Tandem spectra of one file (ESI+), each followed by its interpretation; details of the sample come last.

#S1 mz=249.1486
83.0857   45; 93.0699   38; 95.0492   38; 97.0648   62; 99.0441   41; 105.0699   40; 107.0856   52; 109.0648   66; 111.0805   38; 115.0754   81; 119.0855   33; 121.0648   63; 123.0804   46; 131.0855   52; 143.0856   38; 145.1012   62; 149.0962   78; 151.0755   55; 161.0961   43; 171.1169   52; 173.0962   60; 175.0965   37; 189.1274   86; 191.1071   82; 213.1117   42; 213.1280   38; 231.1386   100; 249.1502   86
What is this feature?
Unknown. Observed at 4.3 min.

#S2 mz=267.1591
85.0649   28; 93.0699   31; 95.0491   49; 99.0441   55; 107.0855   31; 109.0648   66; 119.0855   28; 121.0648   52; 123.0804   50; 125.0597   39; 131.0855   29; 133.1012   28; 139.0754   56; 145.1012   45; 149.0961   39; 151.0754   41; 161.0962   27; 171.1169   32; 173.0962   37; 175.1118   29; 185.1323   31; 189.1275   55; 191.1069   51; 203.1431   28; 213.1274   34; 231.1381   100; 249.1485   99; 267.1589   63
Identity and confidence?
Ion formula C15H23O4+; adduct and structure open. Observed at 4.3 min.
Assigned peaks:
267.1589 precursor
249.1485 C15H21O3+
231.1381 C15H19O2+
213.1274 C15H17O+
203.1431 C14H19O+
191.1069 C12H15O2+
189.1275 C13H17O+
185.1323 C14H17+
175.1118 C12H15O+
173.0962 C12H13O+
171.1169 C13H15+
161.0962 C11H13O+
151.0754 C9H11O2+
149.0961 C10H13O+
145.1012 C11H13+
139.0754 C8H11O2+
131.0855 C10H11+
125.0597 C7H9O2+
121.0648 C8H9O+
119.0855 C9H11+
109.0648 C7H9O+
107.0855 C8H11+
99.0441 C5H7O2+
95.0491 C6H7O+
93.0699 C7H9+
85.0649 C5H9O+

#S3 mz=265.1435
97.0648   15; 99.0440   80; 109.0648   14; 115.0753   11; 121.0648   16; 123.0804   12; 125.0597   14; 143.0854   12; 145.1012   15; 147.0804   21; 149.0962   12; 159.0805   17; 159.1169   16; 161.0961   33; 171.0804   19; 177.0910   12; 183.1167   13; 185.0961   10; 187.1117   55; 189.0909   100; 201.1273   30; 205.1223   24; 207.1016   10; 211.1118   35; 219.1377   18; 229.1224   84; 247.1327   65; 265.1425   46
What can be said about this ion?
Ion formula C15H21O4+; adduct and structure open. Observed at 4.3 min.
Assigned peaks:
265.1425 precursor
247.1327 C15H19O3+
229.1224 C15H17O2+
219.1377 C14H19O2+
211.1118 C15H15O+
207.1016 C12H15O3+
205.1223 C13H17O2+
201.1273 C14H17O+
189.0909 C12H13O2+
187.1117 C13H15O+
185.0961 C13H13O+
183.1167 C14H15+
177.0910 C11H13O2+
171.0804 C12H11O+
161.0961 C11H13O+
159.1169 C12H15+
159.0805 C11H11O+
149.0962 C10H13O+
147.0804 C10H11O+
145.1012 C11H13+
143.0854 C11H11+
125.0597 C7H9O2+
121.0648 C8H9O+
115.0753 C6H11O2+
109.0648 C7H9O+
99.0440 C5H7O2+
97.0648 C6H9O+

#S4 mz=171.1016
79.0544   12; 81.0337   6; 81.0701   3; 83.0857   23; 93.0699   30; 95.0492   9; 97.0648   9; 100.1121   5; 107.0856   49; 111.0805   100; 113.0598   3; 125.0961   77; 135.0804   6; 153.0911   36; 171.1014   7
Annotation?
Level 3: related to the [M+H]+ ion of 3-phenyllactic acid, O=C(O)C(O)Cc1ccccc1, with +H4 (+4.0313 Da). (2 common, 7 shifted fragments) So [M+H]+ of C9H14O3. Suggests four more hydrogens. The scaffold is a hypothesis. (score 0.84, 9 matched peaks). Observed at 4.3 min.
Assigned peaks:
171.1014 precursor
153.0911 C9H13O2+
135.0804 C9H11O+
125.0961 C8H13O+
111.0805 C7H11O+
107.0856 C8H11+
93.0699 C7H9+
83.0857 C6H11+
81.0701 C6H9+
79.0544 C6H7+

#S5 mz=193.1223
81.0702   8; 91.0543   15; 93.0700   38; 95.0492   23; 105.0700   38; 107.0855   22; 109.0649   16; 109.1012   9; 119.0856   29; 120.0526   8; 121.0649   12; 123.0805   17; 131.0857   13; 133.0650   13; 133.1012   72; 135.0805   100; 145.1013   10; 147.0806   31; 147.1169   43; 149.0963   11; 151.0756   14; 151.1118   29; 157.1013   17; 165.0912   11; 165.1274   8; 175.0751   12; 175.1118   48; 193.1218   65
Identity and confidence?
Ion formula C12H17O2+; adduct and structure open. Observed at 4.3 min.
Assigned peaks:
193.1218 precursor
175.1118 C12H15O+
165.1274 C11H17O+
165.0912 C10H13O2+
157.1013 C12H13+
151.1118 C10H15O+
151.0756 C9H11O2+
149.0963 C10H13O+
147.1169 C11H15+
147.0806 C10H11O+
145.1013 C11H13+
135.0805 C9H11O+
133.0650 C9H9O+
131.0857 C10H11+
121.0649 C8H9O+
119.0856 C9H11+
109.1012 C8H13+
109.0649 C7H9O+
107.0855 C8H11+
105.0700 C8H9+
95.0492 C6H7O+
93.0700 C7H9+
91.0543 C7H7+
81.0702 C6H9+

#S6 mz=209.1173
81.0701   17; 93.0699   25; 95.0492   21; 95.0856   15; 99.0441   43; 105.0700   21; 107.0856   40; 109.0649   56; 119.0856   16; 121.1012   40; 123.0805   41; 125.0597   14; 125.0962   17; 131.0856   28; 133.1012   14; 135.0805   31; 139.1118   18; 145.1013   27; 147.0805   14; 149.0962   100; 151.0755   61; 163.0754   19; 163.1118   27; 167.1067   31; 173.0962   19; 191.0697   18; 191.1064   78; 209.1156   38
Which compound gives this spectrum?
Ion formula C12H17O3+; adduct and structure open. Observed at 4.3 min.
Assigned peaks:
209.1156 precursor
191.1064 C12H15O2+
173.0962 C12H13O+
167.1067 C10H15O2+
163.1118 C11H15O+
163.0754 C10H11O2+
151.0755 C9H11O2+
149.0962 C10H13O+
147.0805 C10H11O+
145.1013 C11H13+
139.1118 C9H15O+
135.0805 C9H11O+
131.0856 C10H11+
125.0962 C8H13O+
125.0597 C7H9O2+
119.0856 C9H11+
109.0649 C7H9O+
107.0856 C8H11+
105.0700 C8H9+
99.0441 C5H7O2+
95.0856 C7H11+
95.0492 C6H7O+
93.0699 C7H9+
81.0701 C6H9+

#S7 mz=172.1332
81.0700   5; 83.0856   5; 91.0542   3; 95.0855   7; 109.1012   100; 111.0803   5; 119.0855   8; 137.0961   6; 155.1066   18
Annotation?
Likely formula C9H14O2 ([M+NH4]+, ion C9H18NO2+). Observed at 4.3 min.
Assigned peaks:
155.1066 C9H15O2+
137.0961 C9H13O+
119.0855 C9H11+
111.0803 C7H11O+
109.1012 C8H13+
95.0855 C7H11+
83.0856 C6H11+
81.0700 C6H9+

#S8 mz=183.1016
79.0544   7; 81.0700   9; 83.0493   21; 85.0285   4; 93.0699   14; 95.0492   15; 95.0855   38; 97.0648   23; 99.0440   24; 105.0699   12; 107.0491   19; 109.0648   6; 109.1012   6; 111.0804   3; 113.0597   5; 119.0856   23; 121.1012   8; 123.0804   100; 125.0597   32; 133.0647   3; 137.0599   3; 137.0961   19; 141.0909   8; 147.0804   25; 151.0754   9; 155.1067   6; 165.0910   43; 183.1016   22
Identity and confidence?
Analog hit: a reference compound | COc1ccc(OC)c(CCN)c1 | [M+H]+ | delta +0.9840 | +O -HN. 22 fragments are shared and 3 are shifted. That gives C10H14O3 ([M+H]+). The scaffold is a hypothesis. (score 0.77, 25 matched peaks). Observed at 4.3 min.
Assigned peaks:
183.1016 precursor
165.0910 C10H13O2+
151.0754 C9H11O2+
147.0804 C10H11O+
141.0909 C8H13O2+
137.0961 C9H13O+
125.0597 C7H9O2+
119.0856 C9H11+
113.0597 C6H9O2+
111.0804 C7H11O+
109.1012 C8H13+
109.0648 C7H9O+
105.0699 C8H9+
97.0648 C6H9O+
95.0855 C7H11+
93.0699 C7H9+
83.0493 C5H7O+
81.0700 C6H9+
79.0544 C6H7+

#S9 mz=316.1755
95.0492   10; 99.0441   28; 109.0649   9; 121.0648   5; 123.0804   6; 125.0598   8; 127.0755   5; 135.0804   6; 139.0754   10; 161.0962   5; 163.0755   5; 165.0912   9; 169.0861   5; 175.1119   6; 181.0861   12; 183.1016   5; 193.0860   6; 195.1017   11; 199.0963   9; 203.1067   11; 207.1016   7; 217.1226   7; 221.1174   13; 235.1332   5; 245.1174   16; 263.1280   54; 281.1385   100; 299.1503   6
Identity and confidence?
Ion formula C15H26NO6+; adduct and structure open. Observed at 4.3 min.
Assigned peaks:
281.1385 C15H21O5+
263.1280 C15H19O4+
245.1174 C15H17O3+
235.1332 C14H19O3+
221.1174 C13H17O3+
217.1226 C14H17O2+
207.1016 C12H15O3+
203.1067 C13H15O2+
199.0963 C10H15O4+
195.1017 C11H15O3+
183.1016 C10H15O3+
181.0861 C10H13O3+
175.1119 C12H15O+
169.0861 C9H13O3+
165.0912 C10H13O2+
163.0755 C10H11O2+
161.0962 C11H13O+
139.0754 C8H11O2+
135.0804 C9H11O+
127.0755 C7H11O2+
125.0598 C7H9O2+
121.0648 C8H9O+
109.0649 C7H9O+
99.0441 C5H7O2+
95.0492 C6H7O+

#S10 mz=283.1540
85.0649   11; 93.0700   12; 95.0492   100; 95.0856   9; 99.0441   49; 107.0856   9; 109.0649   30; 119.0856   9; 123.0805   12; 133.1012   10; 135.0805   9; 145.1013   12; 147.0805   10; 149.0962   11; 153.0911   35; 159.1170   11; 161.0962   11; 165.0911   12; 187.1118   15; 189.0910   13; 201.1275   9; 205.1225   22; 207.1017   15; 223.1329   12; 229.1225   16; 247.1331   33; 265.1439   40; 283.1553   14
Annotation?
Likely formula C15H22O5 ([M+H]+, ion C15H23O5+). Observed at 4.3 min.
Structure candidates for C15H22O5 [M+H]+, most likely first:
artemisinin, CC1CCC2C(C)C(=O)OC3OC4(C)CCC1C32OO4: 24%
CCC1C(=O)OC2OC3(C)CCC4CCCC1C42OO3: 7%
CC1COC2OC3(C)CCC4C(C)C(=O)CC1C24OO3: 6%
CC1CCC2CC(=O)OC3(C)OC4(C)CCC1C23OO4: 6%
CC12CC3OC4CCC(=O)OC4CC3OC1CCCO2: 5%
something else: 52%
Assigned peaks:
283.1553 precursor
265.1439 C15H21O4+
247.1331 C15H19O3+
229.1225 C15H17O2+
223.1329 C13H19O3+
207.1017 C12H15O3+
205.1225 C13H17O2+
201.1275 C14H17O+
189.0910 C12H13O2+
187.1118 C13H15O+
165.0911 C10H13O2+
161.0962 C11H13O+
159.1170 C12H15+
153.0911 C9H13O2+
149.0962 C10H13O+
147.0805 C10H11O+
145.1013 C11H13+
135.0805 C9H11O+
119.0856 C9H11+
109.0649 C7H9O+
107.0856 C8H11+
99.0441 C5H7O2+
95.0856 C7H11+
95.0492 C6H7O+
93.0700 C7H9+
85.0649 C5H9O+

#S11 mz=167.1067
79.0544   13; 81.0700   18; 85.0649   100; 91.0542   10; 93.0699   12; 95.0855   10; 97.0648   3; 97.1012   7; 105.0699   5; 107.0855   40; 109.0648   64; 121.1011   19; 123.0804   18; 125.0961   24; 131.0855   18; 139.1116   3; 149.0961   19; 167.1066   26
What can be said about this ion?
Ion formula C10H15O2+; adduct and structure open. Observed at 4.3 min.
Assigned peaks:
167.1066 precursor
149.0961 C10H13O+
131.0855 C10H11+
125.0961 C8H13O+
109.0648 C7H9O+
107.0855 C8H11+
105.0699 C8H9+
97.1012 C7H13+
95.0855 C7H11+
93.0699 C7H9+
91.0542 C7H7+
85.0649 C5H9O+
81.0700 C6H9+
79.0544 C6H7+

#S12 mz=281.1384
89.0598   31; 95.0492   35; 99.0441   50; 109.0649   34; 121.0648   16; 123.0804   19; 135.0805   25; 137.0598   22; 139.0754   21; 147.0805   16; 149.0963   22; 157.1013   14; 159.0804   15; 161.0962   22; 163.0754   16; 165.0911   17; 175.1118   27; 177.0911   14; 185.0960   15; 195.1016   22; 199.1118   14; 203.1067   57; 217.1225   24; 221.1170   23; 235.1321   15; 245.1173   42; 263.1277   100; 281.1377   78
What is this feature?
Ion formula C15H21O5+; adduct and structure open. Observed at 4.3 min.
Assigned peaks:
281.1377 precursor
263.1277 C15H19O4+
245.1173 C15H17O3+
235.1321 C14H19O3+
221.1170 C13H17O3+
217.1225 C14H17O2+
203.1067 C13H15O2+
199.1118 C14H15O+
195.1016 C11H15O3+
185.0960 C13H13O+
177.0911 C11H13O2+
175.1118 C12H15O+
165.0911 C10H13O2+
163.0754 C10H11O2+
161.0962 C11H13O+
159.0804 C11H11O+
157.1013 C12H13+
149.0963 C10H13O+
147.0805 C10H11O+
139.0754 C8H11O2+
137.0598 C8H9O2+
135.0805 C9H11O+
121.0648 C8H9O+
109.0649 C7H9O+
99.0441 C5H7O2+
95.0492 C6H7O+
89.0598 C4H9O2+

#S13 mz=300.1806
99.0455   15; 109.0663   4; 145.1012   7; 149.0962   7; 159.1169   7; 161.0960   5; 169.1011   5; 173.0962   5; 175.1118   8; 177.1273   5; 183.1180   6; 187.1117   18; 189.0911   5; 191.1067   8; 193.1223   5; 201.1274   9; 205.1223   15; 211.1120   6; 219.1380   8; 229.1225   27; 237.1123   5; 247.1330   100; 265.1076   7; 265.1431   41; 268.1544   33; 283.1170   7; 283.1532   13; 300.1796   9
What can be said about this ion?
Ion formula C15H26NO5+; adduct and structure open. Observed at 4.3 min.
Assigned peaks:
300.1796 precursor
283.1532 C15H23O5+
268.1544 C14H22NO4+
265.1431 C15H21O4+
247.1330 C15H19O3+
237.1123 C13H17O4+
229.1225 C15H17O2+
219.1380 C14H19O2+
211.1120 C15H15O+
205.1223 C13H17O2+
201.1274 C14H17O+
193.1223 C12H17O2+
191.1067 C12H15O2+
189.0911 C12H13O2+
187.1117 C13H15O+
177.1273 C12H17O+
175.1118 C12H15O+
173.0962 C12H13O+
169.1011 C13H13+
161.0960 C11H13O+
159.1169 C12H15+
149.0962 C10H13O+
145.1012 C11H13+

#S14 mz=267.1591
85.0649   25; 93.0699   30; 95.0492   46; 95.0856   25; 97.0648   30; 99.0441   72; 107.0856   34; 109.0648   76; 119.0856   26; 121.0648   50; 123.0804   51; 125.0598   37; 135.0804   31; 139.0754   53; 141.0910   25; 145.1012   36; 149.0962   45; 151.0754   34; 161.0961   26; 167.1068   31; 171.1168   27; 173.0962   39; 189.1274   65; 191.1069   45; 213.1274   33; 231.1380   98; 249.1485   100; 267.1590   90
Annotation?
Ion formula C15H23O4+; adduct and structure open. Observed at 4.4 min.
Assigned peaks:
267.1590 precursor
249.1485 C15H21O3+
231.1380 C15H19O2+
213.1274 C15H17O+
191.1069 C12H15O2+
189.1274 C13H17O+
173.0962 C12H13O+
171.1168 C13H15+
167.1068 C10H15O2+
161.0961 C11H13O+
151.0754 C9H11O2+
149.0962 C10H13O+
145.1012 C11H13+
141.0910 C8H13O2+
139.0754 C8H11O2+
135.0804 C9H11O+
125.0598 C7H9O2+
121.0648 C8H9O+
119.0856 C9H11+
109.0648 C7H9O+
107.0856 C8H11+
99.0441 C5H7O2+
97.0648 C6H9O+
95.0856 C7H11+
95.0492 C6H7O+
93.0699 C7H9+
85.0649 C5H9O+

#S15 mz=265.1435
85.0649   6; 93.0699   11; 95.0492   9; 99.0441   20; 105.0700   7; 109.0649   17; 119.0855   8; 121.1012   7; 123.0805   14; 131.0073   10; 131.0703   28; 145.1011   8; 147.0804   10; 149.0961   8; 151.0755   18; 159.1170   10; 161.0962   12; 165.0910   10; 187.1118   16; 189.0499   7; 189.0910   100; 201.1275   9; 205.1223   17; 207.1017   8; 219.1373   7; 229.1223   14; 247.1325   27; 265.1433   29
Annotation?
Ion formula C15H21O4+; adduct and structure open. Observed at 4.4 min.
Assigned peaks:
265.1433 precursor
247.1325 C15H19O3+
229.1223 C15H17O2+
219.1373 C14H19O2+
207.1017 C12H15O3+
205.1223 C13H17O2+
201.1275 C14H17O+
189.0910 C12H13O2+
187.1118 C13H15O+
165.0910 C10H13O2+
161.0962 C11H13O+
159.1170 C12H15+
151.0755 C9H11O2+
149.0961 C10H13O+
147.0804 C10H11O+
145.1011 C11H13+
131.0703 C6H11O3+
119.0855 C9H11+
109.0649 C7H9O+
105.0700 C8H9+
99.0441 C5H7O2+
95.0492 C6H7O+
93.0699 C7H9+
85.0649 C5H9O+

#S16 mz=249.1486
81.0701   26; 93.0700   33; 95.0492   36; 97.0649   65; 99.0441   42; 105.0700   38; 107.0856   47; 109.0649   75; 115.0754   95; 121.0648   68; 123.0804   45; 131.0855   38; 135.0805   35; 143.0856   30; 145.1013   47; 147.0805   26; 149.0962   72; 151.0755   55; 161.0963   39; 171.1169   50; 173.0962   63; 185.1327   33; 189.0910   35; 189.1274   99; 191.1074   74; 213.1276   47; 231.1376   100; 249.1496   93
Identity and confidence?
Ion formula C15H21O3+; adduct and structure open. Observed at 4.4 min.
Assigned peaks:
249.1496 precursor
231.1376 C15H19O2+
213.1276 C15H17O+
191.1074 C12H15O2+
189.1274 C13H17O+
189.0910 C12H13O2+
185.1327 C14H17+
173.0962 C12H13O+
171.1169 C13H15+
161.0963 C11H13O+
151.0755 C9H11O2+
149.0962 C10H13O+
147.0805 C10H11O+
145.1013 C11H13+
143.0856 C11H11+
135.0805 C9H11O+
131.0855 C10H11+
121.0648 C8H9O+
115.0754 C6H11O2+
109.0649 C7H9O+
107.0856 C8H11+
105.0700 C8H9+
99.0441 C5H7O2+
97.0649 C6H9O+
95.0492 C6H7O+
93.0700 C7H9+
81.0701 C6H9+

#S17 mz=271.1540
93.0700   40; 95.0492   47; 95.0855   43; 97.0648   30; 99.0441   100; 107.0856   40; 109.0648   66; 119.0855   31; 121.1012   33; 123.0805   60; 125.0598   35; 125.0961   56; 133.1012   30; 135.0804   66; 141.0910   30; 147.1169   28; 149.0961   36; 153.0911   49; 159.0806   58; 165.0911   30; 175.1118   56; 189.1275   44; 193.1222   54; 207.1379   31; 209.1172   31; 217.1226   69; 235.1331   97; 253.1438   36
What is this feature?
Ion formula C14H23O5+; adduct and structure open. Observed at 4.4 min.
Assigned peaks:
253.1438 C14H21O4+
235.1331 C14H19O3+
217.1226 C14H17O2+
209.1172 C12H17O3+
207.1379 C13H19O2+
193.1222 C12H17O2+
189.1275 C13H17O+
175.1118 C12H15O+
165.0911 C10H13O2+
159.0806 C11H11O+
153.0911 C9H13O2+
149.0961 C10H13O+
147.1169 C11H15+
141.0910 C8H13O2+
135.0804 C9H11O+
125.0961 C8H13O+
125.0598 C7H9O2+
119.0855 C9H11+
109.0648 C7H9O+
107.0856 C8H11+
99.0441 C5H7O2+
97.0648 C6H9O+
95.0855 C7H11+
95.0492 C6H7O+
93.0700 C7H9+

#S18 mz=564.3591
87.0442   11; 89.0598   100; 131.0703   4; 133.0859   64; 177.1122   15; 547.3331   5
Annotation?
C24H50O13, seen as [M+NH4]+. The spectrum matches dodecaethylene glycol, O(CCOCCO)CCOCCOCCOCCOCCOCCOCCOCCOCCOCCO (MSI level 2). Compound class: Organic oxygen compounds > Organooxygen compounds. Observed at 4.4 min.
Assigned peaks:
547.3331 C24H51O13+
177.1122 C8H17O4+
131.0703 C6H11O3+
89.0598 C4H9O2+
87.0442 C4H7O2+

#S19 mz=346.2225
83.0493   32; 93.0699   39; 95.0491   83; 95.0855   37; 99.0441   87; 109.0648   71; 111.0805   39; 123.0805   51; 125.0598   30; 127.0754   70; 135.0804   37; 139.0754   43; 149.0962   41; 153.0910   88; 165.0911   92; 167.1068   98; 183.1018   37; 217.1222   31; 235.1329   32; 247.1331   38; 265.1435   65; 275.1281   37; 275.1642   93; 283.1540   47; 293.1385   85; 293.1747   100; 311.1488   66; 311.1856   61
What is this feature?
Likely formula C17H28O6 ([M+NH4]+, ion C17H32NO6+). Observed at 4.4 min.
Assigned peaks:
311.1856 C17H27O5+
293.1747 C17H25O4+
283.1540 C15H23O5+
275.1642 C17H23O3+
265.1435 C15H21O4+
247.1331 C15H19O3+
235.1329 C14H19O3+
217.1222 C14H17O2+
183.1018 C10H15O3+
167.1068 C10H15O2+
165.0911 C10H13O2+
153.0910 C9H13O2+
149.0962 C10H13O+
139.0754 C8H11O2+
135.0804 C9H11O+
127.0754 C7H11O2+
125.0598 C7H9O2+
111.0805 C7H11O+
109.0648 C7H9O+
99.0441 C5H7O2+
95.0855 C7H11+
95.0491 C6H7O+
93.0699 C7H9+
83.0493 C5H7O+

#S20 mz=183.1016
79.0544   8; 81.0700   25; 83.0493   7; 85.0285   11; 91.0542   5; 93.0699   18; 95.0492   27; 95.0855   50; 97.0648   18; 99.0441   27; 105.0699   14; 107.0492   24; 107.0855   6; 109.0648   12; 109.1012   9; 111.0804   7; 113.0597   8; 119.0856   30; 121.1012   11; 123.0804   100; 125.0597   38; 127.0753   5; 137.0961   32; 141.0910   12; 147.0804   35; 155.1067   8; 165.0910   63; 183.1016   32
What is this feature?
Ion formula C10H15O3+; adduct and structure open. Observed at 4.4 min.
Assigned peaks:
183.1016 precursor
165.0910 C10H13O2+
155.1067 C9H15O2+
147.0804 C10H11O+
141.0910 C8H13O2+
137.0961 C9H13O+
127.0753 C7H11O2+
125.0597 C7H9O2+
119.0856 C9H11+
113.0597 C6H9O2+
111.0804 C7H11O+
109.1012 C8H13+
109.0648 C7H9O+
107.0855 C8H11+
107.0492 C7H7O+
105.0699 C8H9+
99.0441 C5H7O2+
97.0648 C6H9O+
95.0855 C7H11+
95.0492 C6H7O+
93.0699 C7H9+
91.0542 C7H7+
85.0285 C4H5O2+
83.0493 C5H7O+
81.0700 C6H9+
79.0544 C6H7+

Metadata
Source given for the study: environmental samples
MS platform: Q Exactive
Study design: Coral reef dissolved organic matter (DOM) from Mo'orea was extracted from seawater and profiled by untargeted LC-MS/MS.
Setting: coral reef, Mo'orea
Material: seawater DOM (PPL extract)
Method: Q Exactive LC-MS/MS, PPL extract
Data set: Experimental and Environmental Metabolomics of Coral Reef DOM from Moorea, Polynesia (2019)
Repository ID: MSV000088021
